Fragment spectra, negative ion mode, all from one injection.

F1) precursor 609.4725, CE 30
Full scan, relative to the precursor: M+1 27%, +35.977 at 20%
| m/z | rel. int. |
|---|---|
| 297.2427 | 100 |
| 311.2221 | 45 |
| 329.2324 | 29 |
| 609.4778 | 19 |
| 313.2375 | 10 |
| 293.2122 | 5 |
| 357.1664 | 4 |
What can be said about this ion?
The ion is C36H65O7-. Confidence 0.98. RT = 393 s.
Peak assignments: m/z 609.4778 precursor; m/z 329.2324 C18H33O5-; m/z 313.2375 C18H33O4-; m/z 311.2221 C18H31O4-; m/z 297.2427 C18H33O3-; m/z 293.2122 C18H29O3-

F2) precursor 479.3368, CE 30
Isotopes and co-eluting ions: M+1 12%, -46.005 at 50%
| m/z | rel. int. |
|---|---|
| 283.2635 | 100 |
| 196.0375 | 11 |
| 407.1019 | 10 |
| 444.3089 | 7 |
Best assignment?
The ion is C28H47O6-. Confidence 0.99. RT = 384 s.
Peak assignments: m/z 283.2635 C18H35O2-; m/z 196.0375 C9H8O5-•

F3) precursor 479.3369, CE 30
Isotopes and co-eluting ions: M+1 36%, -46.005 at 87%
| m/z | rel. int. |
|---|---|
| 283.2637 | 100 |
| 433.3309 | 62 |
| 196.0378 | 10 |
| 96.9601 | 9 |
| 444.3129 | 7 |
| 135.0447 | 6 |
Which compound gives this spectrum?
The ion is C28H47O6-. Confidence 0.99. RT = 383 s.
Peak assignments: m/z 433.3309 C27H45O4- (CH2O2 lost); m/z 283.2637 C18H35O2-; m/z 135.0447 C8H7O2-

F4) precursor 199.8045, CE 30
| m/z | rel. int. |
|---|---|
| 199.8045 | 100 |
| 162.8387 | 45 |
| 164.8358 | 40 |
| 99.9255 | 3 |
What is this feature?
Not annotated. RT = 383 s

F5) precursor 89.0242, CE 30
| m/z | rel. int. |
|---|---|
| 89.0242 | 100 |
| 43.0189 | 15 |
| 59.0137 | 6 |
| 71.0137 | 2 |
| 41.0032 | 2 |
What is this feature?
The ion is C3H5O3-. May be an in-source fragment. Confidence 1.00. RT = 389 s.
Peak assignments: m/z 89.0242 precursor; m/z 71.0137 C3H3O2- (H2O lost); m/z 59.0137 C2H3O2- (CH2O lost); m/z 43.0189 C2H3O- (CH2O2 lost); m/z 41.0032 C2HO- (CH4O2 lost)

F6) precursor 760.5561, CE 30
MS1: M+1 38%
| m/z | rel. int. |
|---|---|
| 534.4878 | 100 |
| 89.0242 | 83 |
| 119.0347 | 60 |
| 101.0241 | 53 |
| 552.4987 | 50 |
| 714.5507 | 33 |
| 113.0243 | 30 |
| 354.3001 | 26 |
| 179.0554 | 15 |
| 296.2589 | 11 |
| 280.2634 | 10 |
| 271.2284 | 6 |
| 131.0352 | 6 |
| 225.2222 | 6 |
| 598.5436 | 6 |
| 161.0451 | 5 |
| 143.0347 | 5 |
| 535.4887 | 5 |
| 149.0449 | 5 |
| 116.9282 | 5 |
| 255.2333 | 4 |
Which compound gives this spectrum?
The ion is C41H78NO11-. Class: Sphingolipids. Confidence 0.99. RT = 395 s.
Peak assignments: m/z 714.5507 C40H76NO9- (CH2O2 lost); m/z 552.4987 C34H66NO4-; m/z 534.4878 C34H64NO3-; m/z 354.3001 C21H40NO3-; m/z 296.2589 C18H34NO2-; m/z 280.2634 C18H34NO-; m/z 255.2333 C16H31O2-; m/z 225.2222 C15H29O-; m/z 179.0554 C6H11O6-; m/z 161.0451 C6H9O5-; m/z 149.0449 C5H9O5-; m/z 143.0347 C6H7O4-; m/z 131.0352 C5H7O4-; m/z 119.0347 C4H7O4-; m/z 113.0243 C5H5O3-; m/z 101.0241 C4H5O3-; m/z 89.0242 C3H5O3-

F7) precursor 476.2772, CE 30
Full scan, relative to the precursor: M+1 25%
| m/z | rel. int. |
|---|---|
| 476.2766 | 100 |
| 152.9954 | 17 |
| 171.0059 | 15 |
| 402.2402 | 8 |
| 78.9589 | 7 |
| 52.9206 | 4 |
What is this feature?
The ion is C23H43NO7P-. Confidence 0.99. RT = 385 s.
Peak assignments: m/z 476.2766 precursor; m/z 402.2402 C20H37NO5P- (C3H6O2 lost); m/z 171.0059 C3H8O6P-; m/z 152.9954 C3H6O5P-; m/z 78.9589 O3P-

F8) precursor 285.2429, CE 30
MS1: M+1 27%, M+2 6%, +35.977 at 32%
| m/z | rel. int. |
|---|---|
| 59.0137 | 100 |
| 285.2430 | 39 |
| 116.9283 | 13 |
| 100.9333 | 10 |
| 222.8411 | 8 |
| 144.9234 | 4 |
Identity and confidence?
The ion is C17H33O3-. Confidence 0.99. RT = 391 s.
Peak assignments: m/z 285.2430 precursor; m/z 59.0137 C2H3O2-

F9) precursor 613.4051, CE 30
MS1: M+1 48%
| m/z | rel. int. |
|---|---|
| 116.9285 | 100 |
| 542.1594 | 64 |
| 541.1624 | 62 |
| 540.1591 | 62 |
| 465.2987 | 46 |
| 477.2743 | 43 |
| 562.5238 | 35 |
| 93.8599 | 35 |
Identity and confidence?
Unknown. RT = 386 s

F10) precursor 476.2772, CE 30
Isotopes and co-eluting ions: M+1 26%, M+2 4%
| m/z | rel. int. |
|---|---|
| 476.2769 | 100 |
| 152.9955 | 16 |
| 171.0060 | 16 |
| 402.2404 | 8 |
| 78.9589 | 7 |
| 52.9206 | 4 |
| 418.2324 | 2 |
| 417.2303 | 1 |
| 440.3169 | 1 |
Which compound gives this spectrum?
The ion is C23H43NO7P-. Class: Glycerophospholipids. Confidence 0.91. RT = 394 s.
Peak assignments: m/z 476.2769 precursor; m/z 402.2404 C20H37NO5P- (C3H6O2 lost); m/z 171.0060 C3H8O6P-; m/z 152.9955 C3H6O5P-; m/z 78.9589 O3P-

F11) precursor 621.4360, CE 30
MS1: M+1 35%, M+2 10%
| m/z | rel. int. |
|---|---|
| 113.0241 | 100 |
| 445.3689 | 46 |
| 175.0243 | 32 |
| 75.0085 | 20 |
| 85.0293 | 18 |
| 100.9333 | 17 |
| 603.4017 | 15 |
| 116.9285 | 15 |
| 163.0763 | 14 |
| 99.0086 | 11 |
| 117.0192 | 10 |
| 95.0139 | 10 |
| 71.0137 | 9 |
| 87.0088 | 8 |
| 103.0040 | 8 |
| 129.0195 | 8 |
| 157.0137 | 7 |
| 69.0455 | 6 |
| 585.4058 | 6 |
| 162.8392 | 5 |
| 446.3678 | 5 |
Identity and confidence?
Ion formula probably C36H61O8-. Confidence 0.63. RT = 382 s.
Peak assignments: m/z 445.3689 C29H49O3-; m/z 175.0243 C6H7O6-; m/z 163.0763 C10H11O2-; m/z 157.0137 C6H5O5-; m/z 129.0195 C5H5O4-; m/z 117.0192 C4H5O4-; m/z 113.0241 C5H5O3-; m/z 103.0040 C3H3O4-; m/z 99.0086 C4H3O3-; m/z 95.0139 C5H3O2-; m/z 87.0088 C3H3O3-; m/z 85.0293 C4H5O2-; m/z 75.0085 C2H3O3-; m/z 71.0137 C3H3O2-

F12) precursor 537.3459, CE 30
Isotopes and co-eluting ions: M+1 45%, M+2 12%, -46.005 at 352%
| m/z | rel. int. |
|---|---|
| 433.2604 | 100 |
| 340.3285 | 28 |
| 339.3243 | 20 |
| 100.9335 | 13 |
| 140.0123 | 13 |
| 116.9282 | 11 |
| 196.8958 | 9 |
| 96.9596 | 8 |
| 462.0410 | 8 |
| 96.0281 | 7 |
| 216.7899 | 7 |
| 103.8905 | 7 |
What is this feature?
No confident match or formula. RT = 390 s

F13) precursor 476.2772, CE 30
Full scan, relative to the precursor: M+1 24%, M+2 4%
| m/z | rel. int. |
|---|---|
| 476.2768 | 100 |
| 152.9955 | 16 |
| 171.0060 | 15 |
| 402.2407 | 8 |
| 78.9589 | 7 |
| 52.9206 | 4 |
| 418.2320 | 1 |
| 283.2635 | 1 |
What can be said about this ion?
The ion is C23H43NO7P-. Confidence 0.99. RT = 390 s.
Peak assignments: m/z 476.2768 precursor; m/z 402.2407 C20H37NO5P- (C3H6O2 lost); m/z 283.2635 C18H35O2-; m/z 171.0060 C3H8O6P-; m/z 152.9955 C3H6O5P-; m/z 78.9589 O3P-

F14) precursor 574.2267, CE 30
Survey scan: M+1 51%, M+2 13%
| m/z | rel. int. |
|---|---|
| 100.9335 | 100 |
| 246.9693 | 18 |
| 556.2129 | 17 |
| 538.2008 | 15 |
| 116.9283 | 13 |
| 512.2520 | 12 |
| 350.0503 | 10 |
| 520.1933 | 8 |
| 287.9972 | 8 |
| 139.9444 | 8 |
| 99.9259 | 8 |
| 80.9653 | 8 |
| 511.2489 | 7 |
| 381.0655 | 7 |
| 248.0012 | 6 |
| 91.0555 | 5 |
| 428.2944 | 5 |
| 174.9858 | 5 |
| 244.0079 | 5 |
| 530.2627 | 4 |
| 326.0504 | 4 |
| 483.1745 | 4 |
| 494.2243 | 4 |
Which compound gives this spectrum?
Not annotated. RT = 391 s

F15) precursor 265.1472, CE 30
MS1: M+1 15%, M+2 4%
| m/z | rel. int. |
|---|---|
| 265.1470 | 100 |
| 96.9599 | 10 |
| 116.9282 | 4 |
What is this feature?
Dodecyl sulfate, CCCCCCCCCCCCOS(=O)(=O)O or a close isomer (C12H26O4S, [M-H]-). Confidence 0.91. RT = 382 s.
Structure candidates for C12H26O4S [M-H]-, most likely first: Dodecyl sulfate, CCCCCCCCCCCCOS(=O)(=O)O 91%; something else 9%
Peak assignments: m/z 265.1470 precursor; m/z 96.9599 HO4S-

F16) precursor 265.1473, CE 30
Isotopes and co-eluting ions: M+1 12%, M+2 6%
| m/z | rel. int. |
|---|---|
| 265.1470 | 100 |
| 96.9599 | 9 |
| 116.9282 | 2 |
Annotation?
Dodecyl sulfate, CCCCCCCCCCCCOS(=O)(=O)O or a close isomer (C12H26O4S, [M-H]-). Confidence 0.91. RT = 386 s.
Structure candidates for C12H26O4S [M-H]-, most likely first: Dodecyl sulfate, CCCCCCCCCCCCOS(=O)(=O)O 91%; something else 9%
Peak assignments: m/z 265.1470 precursor; m/z 96.9599 HO4S-

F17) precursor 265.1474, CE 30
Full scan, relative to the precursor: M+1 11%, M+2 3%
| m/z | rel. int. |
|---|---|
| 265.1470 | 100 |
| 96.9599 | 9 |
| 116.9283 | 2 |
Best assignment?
Dodecyl sulfate, CCCCCCCCCCCCOS(=O)(=O)O or a close isomer (C12H26O4S, [M-H]-). Confidence 0.91. RT = 390 s.
Structure candidates for C12H26O4S [M-H]-, most likely first: Dodecyl sulfate, CCCCCCCCCCCCOS(=O)(=O)O 91%; something else 9%
Peak assignments: m/z 265.1470 precursor; m/z 96.9599 HO4S-

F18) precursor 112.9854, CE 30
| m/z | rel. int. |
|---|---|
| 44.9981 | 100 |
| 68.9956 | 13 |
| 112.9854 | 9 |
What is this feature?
The ion is C2H2NaO4-. This ion alone may not settle the call. Confidence 0.91. RT = 393 s.
Peak assignments: m/z 112.9854 precursor; m/z 68.9956 CH2NaO2- (CO2 lost); m/z 44.9981 CHO2- (CHNaO2 lost)

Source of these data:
Organism: Mus musculus
Instrument: Thermo Orbitrap Exploris 120
Extract: 80% methanol-water
Treatment: sodium fluoride (gavage)
Dose: 12 mg/kg
Strain: C57BL/6J
Time: 8 weeks
Material: ileal contents
Title: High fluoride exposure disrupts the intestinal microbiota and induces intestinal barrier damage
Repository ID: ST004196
